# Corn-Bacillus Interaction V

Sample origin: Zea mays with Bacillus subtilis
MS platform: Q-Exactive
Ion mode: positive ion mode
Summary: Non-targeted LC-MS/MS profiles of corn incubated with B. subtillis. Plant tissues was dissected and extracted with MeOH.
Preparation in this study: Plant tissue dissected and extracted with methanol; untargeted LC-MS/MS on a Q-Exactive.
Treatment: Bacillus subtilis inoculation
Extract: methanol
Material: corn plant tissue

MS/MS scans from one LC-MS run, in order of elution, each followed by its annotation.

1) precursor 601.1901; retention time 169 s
Abundant [40-100%]: 601.189 [C28H34NaO13+ precursor]. Less abundant [10-40%]: 232.071 [C11H13NaO4+•]; 391.100. Low abundance [0-10%]: 86.097; 127.040; 147.044 [C9H7O2+]; 162.057; 177.054 [C10H9O3+]; 202.063; 204.102; 217.048 [C10H10NaO4+]; 231.067 [C13H11O4+]; 233.077; 234.084; 247.057 [C11H12NaO5+]; 392.104; 570.174; 571.177 [C27H32NaO12+ loss of CH2O].
Ion C28H34NaO13+, likely [M+Na]+ of C28H34O13; structure open.
Ranked candidates for C28H34O13 [M+Na]+: 21% COc1cc(C=CC(=O)OCC2OC(Oc3c(OC)cc(C=CCO)cc3OC)C(O)C(O)C2O)cc(OC)c1O (in silico); 79% other

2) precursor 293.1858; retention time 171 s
Abundant [40-100%]: 120.081 [C8H10N+]. Less abundant [10-40%]: 86.097 [C5H12N+]; 121.084; 146.118 [C7H16NO2+]. Low abundance [0-10%]: 147.121; 180.102 [C10H14NO2+]; 233.165; 293.185 [C16H25N2O3+ precursor].
Ion C16H25N2O3+, likely [M+H]+ of C16H24N2O3; structure open. Class: Carboxylic acids and derivatives.
Ranked candidates for C16H24N2O3 [M+H]+: 46% COC(=O)C(CC(C)C)NC(=O)C(N)Cc1ccccc1; 7% COC(=O)C(Cc1ccccc1)NC(=O)C(N)CC(C)C; 3% CCC(C)C(NC(=O)C(N)Cc1ccccc1)C(=O)OC (in silico); 44% other

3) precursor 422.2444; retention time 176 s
Abundant [40-100%]: 147.044 [C9H7O2+]; 188.107 [C12H14NO+]; 204.102 [C12H14NO2+]; 276.207 [C16H26N3O+]; 422.244 [C25H32N3O3+ precursor]. Less abundant [10-40%]: 86.097 [C5H12N+]; 120.081 [C8H10N+]; 131.049 [C9H7O+]; 148.047; 180.102 [C10H14NO2+]; 189.110; 203.118 [C12H15N2O+]; 205.134 [C12H17N2O+]; 259.180 [C16H23N2O+]; 274.191 [C16H24N3O+]; 277.210. Low abundance [0-10%]: 146.118 [C7H16NO2+]; 405.217 [C25H29N2O3+ loss of NH3].
Ion formula C25H32N3O3+; adduct and structure open.

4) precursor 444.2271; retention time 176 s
Abundant [40-100%]: 444.226 [C25H31N3NaO3+ precursor]. Low abundance [0-10%]: 86.097 [C5H12N+]; 127.113; 147.046; 162.057; 177.057 [C13H7N+•]; 249.153 [C18H19N+•]; 315.172.
Ion C25H31N3NaO3+, likely [M+Na]+ of C25H31N3O3; structure open. This ion alone may not settle the call.

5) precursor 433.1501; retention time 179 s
Abundant [40-100%]: 167.070 [C9H11O3+]; 181.050 [C9H9O4+]. Less abundant [10-40%]: 107.049 [C7H7O+]; 149.060 [C9H9O2+]; 168.074; 201.055 [C12H9O3+]; 205.086 [C12H13O3+]; 209.081 [C11H13O4+]; 233.081 [C13H13O4+]; 387.144 [C21H23O7+ loss of CH2O2]; 415.138 [C22H23O8+ loss of H2O]. Low abundance [0-10%]: 125.060 [C7H9O2+]; 145.065 [C10H9O+]; 173.060 [C11H9O2+]; 177.055 [C10H9O3+]; 181.085 [C10H13O3+]; 182.053; 388.148.
Ion C22H25O9+, likely [M+H]+ of C22H24O9; structure open.
Ranked candidates for C22H24O9 [M+H]+: 8% COc1cc(CC2C(=O)OCC2C(=O)c2cc(OC)c(O)c(OC)c2)cc(OC)c1O (in silico); 4% COc1cc(C2OC(=O)C3C(c4cc(OC)c(O)c(OC)c4)OCC23)cc(OC)c1O (in silico); 3% COc1cc(CC2COC(=O)C2C(=O)c2cc(OC)c(O)c(OC)c2)cc(OC)c1O (in silico); 85% other

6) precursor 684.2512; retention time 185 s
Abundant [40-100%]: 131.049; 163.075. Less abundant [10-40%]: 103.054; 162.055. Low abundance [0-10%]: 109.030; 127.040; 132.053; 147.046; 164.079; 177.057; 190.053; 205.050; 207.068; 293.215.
Unassigned.

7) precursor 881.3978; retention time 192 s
Abundant [40-100%]: 177.055 [C10H9O3+]; 265.154 [C14H21N2O3+]. Less abundant [10-40%]: 145.028 [C9H5O2+]; 178.058; 441.202 [C24H29N2O6+]. Low abundance [0-10%]: 146.060; 162.055; 248.128 [C14H18NO3+]; 266.158; 291.133 [C15H19N2O4+]; 442.205; 463.184.
Ion formula C48H57N4O12+; adduct and structure open. Class: Cinnamic acids and derivatives.
Ranked candidates for C24H28N2O6 [2M+H]+: 30% Diferuloyl putrescine, COc1cc(C=CC(=O)NCCCCNC(=O)C=Cc2ccc(O)c(OC)c2)ccc1O; 70% other

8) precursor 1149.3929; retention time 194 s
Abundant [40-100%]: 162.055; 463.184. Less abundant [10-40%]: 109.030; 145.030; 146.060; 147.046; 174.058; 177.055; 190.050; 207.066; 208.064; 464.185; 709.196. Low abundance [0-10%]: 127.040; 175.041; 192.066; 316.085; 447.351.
No annotation.

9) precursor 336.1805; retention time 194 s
Abundant [40-100%]: 213.128 [C15H17O+]; 231.138 [C15H19O2+]. Less abundant [10-40%]: 146.060 [C9H8NO+]; 214.131; 232.141. Low abundance [0-10%]: 105.033; 129.070; 143.085 [C11H11+]; 157.101; 171.081; 174.055; 185.097; 185.132 [C14H17+]; 186.136; 230.126.
Ion formula C18H26NO5+; adduct and structure open.

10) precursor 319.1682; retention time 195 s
Abundant [40-100%]: 86.097 [C5H12N+]; 146.118 [C7H16NO2+]. Less abundant [10-40%]: 98.060 [C5H8NO+]; 104.053 [C4H10NS+]; 146.063 [C6H12NOS+]. Low abundance [0-10%]: 87.101; 147.123; 174.061; 177.056; 215.146; 315.079.
Ion C14H27N2O4S+, likely [M+H]+ of C14H26N2O4S; structure open. Class: Carboxylic acids and derivatives.
Ranked candidates for C14H26N2O4S [M+H]+: 20% COC(=O)C(CC(C)C)NC(=O)C(CCSC)NC(C)=O (in silico); 80% other

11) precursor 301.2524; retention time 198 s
Abundant [40-100%]: 147.117 [C11H15+]; 161.133 [C12H17+]; 241.090; 283.242 [C21H31+ loss of H2O]; 301.252 [C21H33O+ precursor]. Less abundant [10-40%]: 81.071 [C6H9+]; 95.086 [C7H11+]; 133.103; 135.117 [C10H15+]; 149.132 [C11H17+]; 159.117 [C12H15+]; 165.130; 173.133 [C13H17+]; 177.055; 201.167; 215.071; 257.230; 284.249 [C21H32+•].
Ion formula C21H33O+; adduct and structure open.

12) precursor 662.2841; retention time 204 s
Abundant [40-100%]: 177.055 [C10H9O3+]; 191.070 [C11H11O3+]; 209.081 [C11H13O4+]. Less abundant [10-40%]: 121.066; 127.041; 147.044 [C9H7O2+]; 149.060 [C9H9O2+]; 153.093; 167.071 [C9H11O3+]; 181.050 [C9H9O4+]; 181.089 [C13H11N+•]; 463.184; 464.194 [C23H30NO9+]. Low abundance [0-10%]: 85.029 [C4H5O2+]; 93.034 [C6H5O+]; 93.071; 162.056; 210.087.
Ion formula C33H44NO13+; adduct and structure open.
